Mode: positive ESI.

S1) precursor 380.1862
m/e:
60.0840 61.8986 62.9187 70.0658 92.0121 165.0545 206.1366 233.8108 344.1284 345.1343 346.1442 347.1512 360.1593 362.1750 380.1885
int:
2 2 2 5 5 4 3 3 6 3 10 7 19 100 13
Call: Likely formula C23H25NO4 ([M+H]+, ion C23H26NO4+). It comes off at 224 s.
Annotated peaks: 70.0658 = C4H8N+; 165.0545 = C9H9O3+; 346.1442 = C22H20NO3+ loss of CH6O; 362.1750 = C23H24NO3+ loss of H2O; 380.1885 = precursor
Structure candidates for C23H25NO4 [M+H]+, most likely first: Pergularinine, COc1ccc2c3c(c4cc(OC)c(OC)cc4c2c1)CN1CCCC1C3O (0.24); COc1ccc2c3c(c4cc(OC)c(OC)cc4c2c1)C(O)C1CCCN1C3 (0.12); COc1cnc2c3c(c4cc(OC)c(OC)cc4c2c1)CC1CCCC1C3O (0.05); something else (0.59)

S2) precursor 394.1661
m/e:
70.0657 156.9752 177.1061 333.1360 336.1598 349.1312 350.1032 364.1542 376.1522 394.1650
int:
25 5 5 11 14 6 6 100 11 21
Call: Formula only (level 4): ion C23H24NO5+; adduct uncertain. It comes off at 226 s.
Annotated peaks: 70.0657 = C4H8N+; 336.1598 = C21H22NO3+ loss of C2H2O2; 350.1032 = C20H16NO5+ loss of C3H8; 364.1542 = C22H22NO4+ loss of CH2O; 376.1522 = C23H22NO4+ loss of H2O; 394.1650 = precursor

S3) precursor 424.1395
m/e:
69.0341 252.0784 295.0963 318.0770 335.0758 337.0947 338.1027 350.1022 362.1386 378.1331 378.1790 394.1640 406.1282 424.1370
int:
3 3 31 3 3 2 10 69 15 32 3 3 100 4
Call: Likely formula C23H21NO7 ([M+H]+, ion C23H22NO7+). It comes off at 227 s.
Annotated peaks: 295.0963 = C18H15O4+; 338.1027 = C19H16NO5+ loss of C4H6O2; 350.1022 = C20H16NO5+ loss of C3H6O2; 362.1386 = C22H20NO4+ loss of CH2O3; 378.1331 = C22H20NO5+ loss of CH2O2; 406.1282 = C23H20NO6+ loss of H2O; 424.1370 = precursor

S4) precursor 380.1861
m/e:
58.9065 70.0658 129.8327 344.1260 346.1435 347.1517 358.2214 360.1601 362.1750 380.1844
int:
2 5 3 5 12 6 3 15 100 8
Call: Likely formula C23H25NO4 ([M+H]+, ion C23H26NO4+). It comes off at 227 s.
Annotated peaks: 70.0658 = C4H8N+; 346.1435 = C22H20NO3+ loss of CH6O; 362.1750 = C23H24NO3+ loss of H2O; 380.1844 = precursor
Structure candidates for C23H25NO4 [M+H]+, most likely first: Pergularinine, COc1ccc2c3c(c4cc(OC)c(OC)cc4c2c1)CN1CCCC1C3O (0.24); COc1ccc2c3c(c4cc(OC)c(OC)cc4c2c1)C(O)C1CCCN1C3 (0.12); COc1cnc2c3c(c4cc(OC)c(OC)cc4c2c1)CC1CCCC1C3O (0.05); something else (0.59)

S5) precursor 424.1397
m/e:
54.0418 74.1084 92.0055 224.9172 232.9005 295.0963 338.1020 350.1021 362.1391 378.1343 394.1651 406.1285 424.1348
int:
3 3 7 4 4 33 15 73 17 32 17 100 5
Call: Likely formula C23H21NO7 ([M+H]+, ion C23H22NO7+). It comes off at 229 s.
Annotated peaks: 295.0963 = C18H15O4+; 338.1020 = C19H16NO5+ loss of C4H6O2; 350.1021 = C20H16NO5+ loss of C3H6O2; 362.1391 = C22H20NO4+ loss of CH2O3; 378.1343 = C22H20NO5+ loss of CH2O2; 406.1285 = C23H20NO6+ loss of H2O; 424.1348 = precursor

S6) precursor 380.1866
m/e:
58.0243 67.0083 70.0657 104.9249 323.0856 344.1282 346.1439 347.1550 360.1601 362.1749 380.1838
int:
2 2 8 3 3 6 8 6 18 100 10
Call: Likely formula C23H25NO4 ([M+H]+, ion C23H26NO4+). It comes off at 230 s.
Annotated peaks: 70.0657 = C4H8N+; 346.1439 = C22H20NO3+ loss of CH6O; 362.1749 = C23H24NO3+ loss of H2O; 380.1838 = precursor
Structure candidates for C23H25NO4 [M+H]+, most likely first: Pergularinine, COc1ccc2c3c(c4cc(OC)c(OC)cc4c2c1)CN1CCCC1C3O (0.24); COc1ccc2c3c(c4cc(OC)c(OC)cc4c2c1)C(O)C1CCCN1C3 (0.12); COc1cnc2c3c(c4cc(OC)c(OC)cc4c2c1)CC1CCCC1C3O (0.05); something else (0.59)

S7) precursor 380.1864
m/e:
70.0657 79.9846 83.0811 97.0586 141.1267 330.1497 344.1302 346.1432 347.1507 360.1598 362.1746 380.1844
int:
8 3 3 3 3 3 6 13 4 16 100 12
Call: Likely formula C23H25NO4 ([M+H]+, ion C23H26NO4+). It comes off at 232 s.
Annotated peaks: 70.0657 = C4H8N+; 346.1432 = C22H20NO3+ loss of CH6O; 362.1746 = C23H24NO3+ loss of H2O; 380.1844 = precursor
Structure candidates for C23H25NO4 [M+H]+, most likely first: Pergularinine, COc1ccc2c3c(c4cc(OC)c(OC)cc4c2c1)CN1CCCC1C3O (0.24); COc1ccc2c3c(c4cc(OC)c(OC)cc4c2c1)C(O)C1CCCN1C3 (0.12); COc1cnc2c3c(c4cc(OC)c(OC)cc4c2c1)CC1CCCC1C3O (0.05); something else (0.59)

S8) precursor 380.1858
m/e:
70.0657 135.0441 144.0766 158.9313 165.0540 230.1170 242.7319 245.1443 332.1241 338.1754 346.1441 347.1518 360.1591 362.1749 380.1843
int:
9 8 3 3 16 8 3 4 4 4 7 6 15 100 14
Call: Likely formula C23H25NO4 ([M+H]+, ion C23H26NO4+). It comes off at 235 s.
Annotated peaks: 70.0657 = C4H8N+; 135.0441 = C8H7O2+; 165.0540 = C9H9O3+; 230.1170 = C14H16NO2+; 346.1441 = C22H20NO3+ loss of CH6O; 362.1749 = C23H24NO3+ loss of H2O; 380.1843 = precursor
Structure candidates for C23H25NO4 [M+H]+, most likely first: Pergularinine, COc1ccc2c3c(c4cc(OC)c(OC)cc4c2c1)CN1CCCC1C3O (0.23); COc1ccc2c3c(c4cc(OC)c(OC)cc4c2c1)C(O)C1CCCN1C3 (0.12); COc1cnc2c3c(c4cc(OC)c(OC)cc4c2c1)CC1CCCC1C3O (0.05); something else (0.60)

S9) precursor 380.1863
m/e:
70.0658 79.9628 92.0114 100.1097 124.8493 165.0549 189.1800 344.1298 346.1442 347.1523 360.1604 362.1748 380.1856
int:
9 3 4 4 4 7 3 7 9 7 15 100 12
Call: Likely formula C23H25NO4 ([M+H]+, ion C23H26NO4+). It comes off at 237 s.
Annotated peaks: 70.0658 = C4H8N+; 165.0549 = C9H9O3+; 346.1442 = C22H20NO3+ loss of CH6O; 362.1748 = C23H24NO3+ loss of H2O; 380.1856 = precursor
Structure candidates for C23H25NO4 [M+H]+, most likely first: Pergularinine, COc1ccc2c3c(c4cc(OC)c(OC)cc4c2c1)CN1CCCC1C3O (0.24); COc1ccc2c3c(c4cc(OC)c(OC)cc4c2c1)C(O)C1CCCN1C3 (0.12); COc1cnc2c3c(c4cc(OC)c(OC)cc4c2c1)CC1CCCC1C3O (0.05); something else (0.59)

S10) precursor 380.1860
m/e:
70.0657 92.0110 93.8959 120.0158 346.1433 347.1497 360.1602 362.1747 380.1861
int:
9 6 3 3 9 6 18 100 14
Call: Likely formula C23H25NO4 ([M+H]+, ion C23H26NO4+). It comes off at 240 s.
Annotated peaks: 70.0657 = C4H8N+; 346.1433 = C22H20NO3+ loss of CH6O; 362.1747 = C23H24NO3+ loss of H2O; 380.1861 = precursor
Structure candidates for C23H25NO4 [M+H]+, most likely first: Pergularinine, COc1ccc2c3c(c4cc(OC)c(OC)cc4c2c1)CN1CCCC1C3O (0.24); COc1ccc2c3c(c4cc(OC)c(OC)cc4c2c1)C(O)C1CCCN1C3 (0.12); COc1cnc2c3c(c4cc(OC)c(OC)cc4c2c1)CC1CCCC1C3O (0.05); something else (0.59)

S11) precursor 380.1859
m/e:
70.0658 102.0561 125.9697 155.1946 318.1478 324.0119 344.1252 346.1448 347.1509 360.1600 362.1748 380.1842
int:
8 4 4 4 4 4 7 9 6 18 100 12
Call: Likely formula C23H25NO4 ([M+H]+, ion C23H26NO4+). It comes off at 242 s.
Annotated peaks: 70.0658 = C4H8N+; 318.1478 = C21H20NO2+ loss of C2H6O2; 346.1448 = C22H20NO3+ loss of CH6O; 362.1748 = C23H24NO3+ loss of H2O; 380.1842 = precursor
Structure candidates for C23H25NO4 [M+H]+, most likely first: Pergularinine, COc1ccc2c3c(c4cc(OC)c(OC)cc4c2c1)CN1CCCC1C3O (0.24); COc1ccc2c3c(c4cc(OC)c(OC)cc4c2c1)C(O)C1CCCN1C3 (0.12); COc1cnc2c3c(c4cc(OC)c(OC)cc4c2c1)CC1CCCC1C3O (0.05); something else (0.59)

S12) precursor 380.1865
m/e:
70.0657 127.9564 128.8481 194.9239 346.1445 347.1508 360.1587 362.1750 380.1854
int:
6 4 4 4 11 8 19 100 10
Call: Likely formula C23H25NO4 ([M+H]+, ion C23H26NO4+). It comes off at 247 s.
Annotated peaks: 70.0657 = C4H8N+; 346.1445 = C22H20NO3+ loss of CH6O; 362.1750 = C23H24NO3+ loss of H2O; 380.1854 = precursor
Structure candidates for C23H25NO4 [M+H]+, most likely first: Pergularinine, COc1ccc2c3c(c4cc(OC)c(OC)cc4c2c1)CN1CCCC1C3O (0.24); COc1ccc2c3c(c4cc(OC)c(OC)cc4c2c1)C(O)C1CCCN1C3 (0.12); COc1cnc2c3c(c4cc(OC)c(OC)cc4c2c1)CC1CCCC1C3O (0.05); something else (0.59)

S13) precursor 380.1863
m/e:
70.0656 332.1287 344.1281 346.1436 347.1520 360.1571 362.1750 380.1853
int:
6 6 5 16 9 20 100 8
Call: Likely formula C23H25NO4 ([M+H]+, ion C23H26NO4+). It comes off at 250 s.
Annotated peaks: 70.0656 = C4H8N+; 332.1287 = C21H18NO3+ loss of C2H8O; 346.1436 = C22H20NO3+ loss of CH6O; 362.1750 = C23H24NO3+ loss of H2O; 380.1853 = precursor
Structure candidates for C23H25NO4 [M+H]+, most likely first: Pergularinine, COc1ccc2c3c(c4cc(OC)c(OC)cc4c2c1)CN1CCCC1C3O (0.24); COc1ccc2c3c(c4cc(OC)c(OC)cc4c2c1)C(O)C1CCCN1C3 (0.12); COc1cnc2c3c(c4cc(OC)c(OC)cc4c2c1)CC1CCCC1C3O (0.05); something else (0.59)

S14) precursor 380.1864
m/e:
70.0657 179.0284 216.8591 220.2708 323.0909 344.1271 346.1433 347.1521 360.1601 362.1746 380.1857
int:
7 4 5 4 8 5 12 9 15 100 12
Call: Likely formula C23H25NO4 ([M+H]+, ion C23H26NO4+). It comes off at 252 s.
Annotated peaks: 70.0657 = C4H8N+; 346.1433 = C22H20NO3+ loss of CH6O; 362.1746 = C23H24NO3+ loss of H2O; 380.1857 = precursor
Structure candidates for C23H25NO4 [M+H]+, most likely first: Pergularinine, COc1ccc2c3c(c4cc(OC)c(OC)cc4c2c1)CN1CCCC1C3O (0.24); COc1ccc2c3c(c4cc(OC)c(OC)cc4c2c1)C(O)C1CCCN1C3 (0.12); COc1cnc2c3c(c4cc(OC)c(OC)cc4c2c1)CC1CCCC1C3O (0.05); something else (0.59)

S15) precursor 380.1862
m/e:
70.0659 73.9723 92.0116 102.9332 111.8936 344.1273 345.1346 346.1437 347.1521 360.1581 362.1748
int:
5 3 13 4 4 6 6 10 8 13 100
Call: Likely formula C23H25NO4 ([M+H]+, ion C23H26NO4+). It comes off at 258 s.
Annotated peaks: 70.0659 = C4H8N+; 346.1437 = C22H20NO3+ loss of CH6O; 362.1748 = C23H24NO3+ loss of H2O
Structure candidates for C23H25NO4 [M+H]+, most likely first: Pergularinine, COc1ccc2c3c(c4cc(OC)c(OC)cc4c2c1)CN1CCCC1C3O (0.23); COc1ccc2c3c(c4cc(OC)c(OC)cc4c2c1)C(O)C1CCCN1C3 (0.12); COc1cnc2c3c(c4cc(OC)c(OC)cc4c2c1)CC1CCCC1C3O (0.05); something else (0.60)

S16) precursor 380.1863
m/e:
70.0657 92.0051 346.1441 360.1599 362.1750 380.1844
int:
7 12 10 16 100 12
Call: Likely formula C23H25NO4 ([M+H]+, ion C23H26NO4+). It comes off at 260 s.
Annotated peaks: 70.0657 = C4H8N+; 346.1441 = C22H20NO3+ loss of CH6O; 362.1750 = C23H24NO3+ loss of H2O; 380.1844 = precursor
Structure candidates for C23H25NO4 [M+H]+, most likely first: Pergularinine, COc1ccc2c3c(c4cc(OC)c(OC)cc4c2c1)CN1CCCC1C3O (0.24); COc1ccc2c3c(c4cc(OC)c(OC)cc4c2c1)C(O)C1CCCN1C3 (0.12); COc1cnc2c3c(c4cc(OC)c(OC)cc4c2c1)CC1CCCC1C3O (0.05); something else (0.59)

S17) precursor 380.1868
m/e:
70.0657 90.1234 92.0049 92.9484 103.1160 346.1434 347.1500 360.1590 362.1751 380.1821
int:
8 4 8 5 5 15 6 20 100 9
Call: Likely formula C23H25NO4 ([M+H]+, ion C23H26NO4+). It comes off at 263 s.
Annotated peaks: 70.0657 = C4H8N+; 346.1434 = C22H20NO3+ loss of CH6O; 362.1751 = C23H24NO3+ loss of H2O; 380.1821 = precursor
Structure candidates for C23H25NO4 [M+H]+, most likely first: Pergularinine, COc1ccc2c3c(c4cc(OC)c(OC)cc4c2c1)CN1CCCC1C3O (0.24); COc1ccc2c3c(c4cc(OC)c(OC)cc4c2c1)C(O)C1CCCN1C3 (0.12); COc1cnc2c3c(c4cc(OC)c(OC)cc4c2c1)CC1CCCC1C3O (0.05); something else (0.59)

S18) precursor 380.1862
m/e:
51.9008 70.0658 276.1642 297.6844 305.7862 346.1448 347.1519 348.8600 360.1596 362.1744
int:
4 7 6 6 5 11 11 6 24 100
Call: Likely formula C23H25NO4 ([M+H]+, ion C23H26NO4+). It comes off at 266 s.
Annotated peaks: 70.0658 = C4H8N+; 346.1448 = C22H20NO3+ loss of CH6O; 362.1744 = C23H24NO3+ loss of H2O
Structure candidates for C23H25NO4 [M+H]+, most likely first: Pergularinine, COc1ccc2c3c(c4cc(OC)c(OC)cc4c2c1)CN1CCCC1C3O (0.23); COc1ccc2c3c(c4cc(OC)c(OC)cc4c2c1)C(O)C1CCCN1C3 (0.12); COc1cnc2c3c(c4cc(OC)c(OC)cc4c2c1)CC1CCCC1C3O (0.05); something else (0.60)

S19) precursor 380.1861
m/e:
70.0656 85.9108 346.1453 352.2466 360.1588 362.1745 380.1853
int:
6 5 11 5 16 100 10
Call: Likely formula C23H25NO4 ([M+H]+, ion C23H26NO4+). It comes off at 268 s.
Annotated peaks: 70.0656 = C4H8N+; 346.1453 = C22H20NO3+ loss of CH6O; 362.1745 = C23H24NO3+ loss of H2O; 380.1853 = precursor
Structure candidates for C23H25NO4 [M+H]+, most likely first: Pergularinine, COc1ccc2c3c(c4cc(OC)c(OC)cc4c2c1)CN1CCCC1C3O (0.24); COc1ccc2c3c(c4cc(OC)c(OC)cc4c2c1)C(O)C1CCCN1C3 (0.12); COc1cnc2c3c(c4cc(OC)c(OC)cc4c2c1)CC1CCCC1C3O (0.05); something else (0.59)

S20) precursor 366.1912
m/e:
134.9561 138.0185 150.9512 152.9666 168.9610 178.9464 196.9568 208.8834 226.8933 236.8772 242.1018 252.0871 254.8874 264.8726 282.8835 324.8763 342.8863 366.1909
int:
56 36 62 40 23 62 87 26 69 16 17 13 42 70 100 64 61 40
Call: Not annotated. It comes off at 271 s.

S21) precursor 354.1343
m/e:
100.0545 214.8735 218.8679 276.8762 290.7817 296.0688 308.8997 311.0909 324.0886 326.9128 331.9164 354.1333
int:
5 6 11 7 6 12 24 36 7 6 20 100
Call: Unknown. It comes off at 273 s.

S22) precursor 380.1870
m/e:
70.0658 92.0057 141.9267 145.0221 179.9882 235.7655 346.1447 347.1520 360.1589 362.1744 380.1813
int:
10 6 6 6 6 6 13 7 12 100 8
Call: Likely formula C23H25NO4 ([M+H]+, ion C23H26NO4+). It comes off at 274 s.
Annotated peaks: 70.0658 = C4H8N+; 346.1447 = C22H20NO3+ loss of CH6O; 362.1744 = C23H24NO3+ loss of H2O
Structure candidates for C23H25NO4 [M+H]+, most likely first: Pergularinine, COc1ccc2c3c(c4cc(OC)c(OC)cc4c2c1)CN1CCCC1C3O (0.23); COc1ccc2c3c(c4cc(OC)c(OC)cc4c2c1)C(O)C1CCCN1C3 (0.12); COc1cnc2c3c(c4cc(OC)c(OC)cc4c2c1)CC1CCCC1C3O (0.05); something else (0.60)

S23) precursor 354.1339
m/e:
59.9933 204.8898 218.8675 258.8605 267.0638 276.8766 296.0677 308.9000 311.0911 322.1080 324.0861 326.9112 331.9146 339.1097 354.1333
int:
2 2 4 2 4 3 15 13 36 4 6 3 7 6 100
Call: No annotation. It comes off at 278 s.

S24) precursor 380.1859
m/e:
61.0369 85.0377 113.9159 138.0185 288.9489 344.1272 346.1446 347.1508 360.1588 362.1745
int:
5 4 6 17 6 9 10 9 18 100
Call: Likely formula C23H25NO4 ([M+H]+, ion C23H26NO4+). It comes off at 279 s.
Annotated peaks: 138.0185 = C6H4NO3+; 346.1446 = C22H20NO3+ loss of CH6O; 362.1745 = C23H24NO3+ loss of H2O
Structure candidates for C23H25NO4 [M+H]+, most likely first: Pergularinine, COc1ccc2c3c(c4cc(OC)c(OC)cc4c2c1)CN1CCCC1C3O (0.23); COc1ccc2c3c(c4cc(OC)c(OC)cc4c2c1)C(O)C1CCCN1C3 (0.12); COc1cnc2c3c(c4cc(OC)c(OC)cc4c2c1)CC1CCCC1C3O (0.05); something else (0.60)

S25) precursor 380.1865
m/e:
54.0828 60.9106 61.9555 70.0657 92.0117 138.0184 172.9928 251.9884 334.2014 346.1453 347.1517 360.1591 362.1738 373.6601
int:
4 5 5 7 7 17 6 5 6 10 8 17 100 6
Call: The ion is C23H26NO4+. It comes off at 281 s.
Annotated peaks: 70.0657 = C4H8N+; 138.0184 = C6H4NO3+; 346.1453 = C22H20NO3+ loss of CH6O; 362.1738 = C23H24NO3+ loss of H2O

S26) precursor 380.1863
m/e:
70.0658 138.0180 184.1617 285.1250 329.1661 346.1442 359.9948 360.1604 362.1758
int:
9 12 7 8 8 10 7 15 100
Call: Likely formula C23H25NO4 ([M+H]+, ion C23H26NO4+). It comes off at 284 s.
Annotated peaks: 70.0658 = C4H8N+; 138.0180 = C6H4NO3+; 285.1250 = C21H17O+ loss of C2H9NO3; 346.1442 = C22H20NO3+ loss of CH6O; 362.1758 = C23H24NO3+ loss of H2O
Structure candidates for C23H25NO4 [M+H]+, most likely first: Pergularinine, COc1ccc2c3c(c4cc(OC)c(OC)cc4c2c1)CN1CCCC1C3O (0.23); COc1ccc2c3c(c4cc(OC)c(OC)cc4c2c1)C(O)C1CCCN1C3 (0.12); COc1cnc2c3c(c4cc(OC)c(OC)cc4c2c1)CC1CCCC1C3O (0.05); something else (0.60)

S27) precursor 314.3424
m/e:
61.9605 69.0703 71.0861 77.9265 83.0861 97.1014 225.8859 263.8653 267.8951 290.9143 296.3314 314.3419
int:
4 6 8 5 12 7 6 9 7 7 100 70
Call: Likely formula C20H43NO ([M+H]+, ion C20H44NO+). It comes off at 289 s.
Annotated peaks: 69.0703 = C5H9+; 71.0861 = C5H11+; 83.0861 = C6H11+; 97.1014 = C7H13+; 296.3314 = C20H42N+ loss of H2O; 314.3419 = precursor
Structure candidates for C20H43NO [M+H]+, most likely first: Paecilaminol, CCC(C)CC(C)CCCCCCCCCCC(O)C(C)N (0.42); 3-amino-2-methylnonadecan-4-ol, CCCCCCCCCCCCCCCC(O)C(N)C(C)C (0.05); something else (0.53)

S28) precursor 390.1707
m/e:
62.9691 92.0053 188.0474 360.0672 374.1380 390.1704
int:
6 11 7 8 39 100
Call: Not annotated. It comes off at 290 s.

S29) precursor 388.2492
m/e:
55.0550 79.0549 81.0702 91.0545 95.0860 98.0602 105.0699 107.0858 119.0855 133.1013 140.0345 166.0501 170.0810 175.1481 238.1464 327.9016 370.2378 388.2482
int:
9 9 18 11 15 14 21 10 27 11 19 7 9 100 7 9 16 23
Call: Likely formula C23H33NO4 ([M+H]+, ion C23H34NO4+). It comes off at 317 s.
Annotated peaks: 55.0550 = C4H7+; 79.0549 = C6H7+; 81.0702 = C6H9+; 91.0545 = C7H7+; 95.0860 = C7H11+; 98.0602 = C5H8NO+; 105.0699 = C8H9+; 107.0858 = C8H11+; 119.0855 = C9H11+; 133.1013 = C10H13+; 140.0345 = C6H6NO3+; 166.0501 = C8H8NO3+; 170.0810 = C8H12NO3+; 175.1481 = C13H19+; 370.2378 = C23H32NO3+ loss of H2O; 388.2482 = precursor
Structure candidates for C23H33NO4 [M+H]+, most likely first: Cissetin, CC=CC1C=CC2CC(C)CCC2C1(C)C(O)=C1C(=O)C(C(C)O)N(C)C1=O (0.23); 6'-epi-paecilosetin A, CC=CC1C=CC2CC(C)CCC2C1(C)C(O)=C1C(=O)NC(C)(C(C)O)C1=O (0.07); CJ-21, CC=CC1C(C)=CC2CC(C)CCC2C1(C)C(O)=C1C(=O)C(CO)N(C)C1=O (0.06); CC=CC1C(C)=CC2CCC(C)CC2C1(C)C(O)=C1C(=O)C(CO)N(C)C1=O (0.06); something else (0.58)

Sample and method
Acquired on: LTQ Orbitrap
Study design: A library of pure natural compounds isolated from plants by a company, run as standards for MS/MS spectral reference. No biological comparison is designed.
Preparation in this study: Pure compounds analysed on an LTQ Orbitrap in positive ionisation mode.
This injection: method: LTQ Orbitrap, positive mode; run type: standard; material: pure plant-derived natural compound
Data set: MSMS-Chooser-[PF021361-STds]
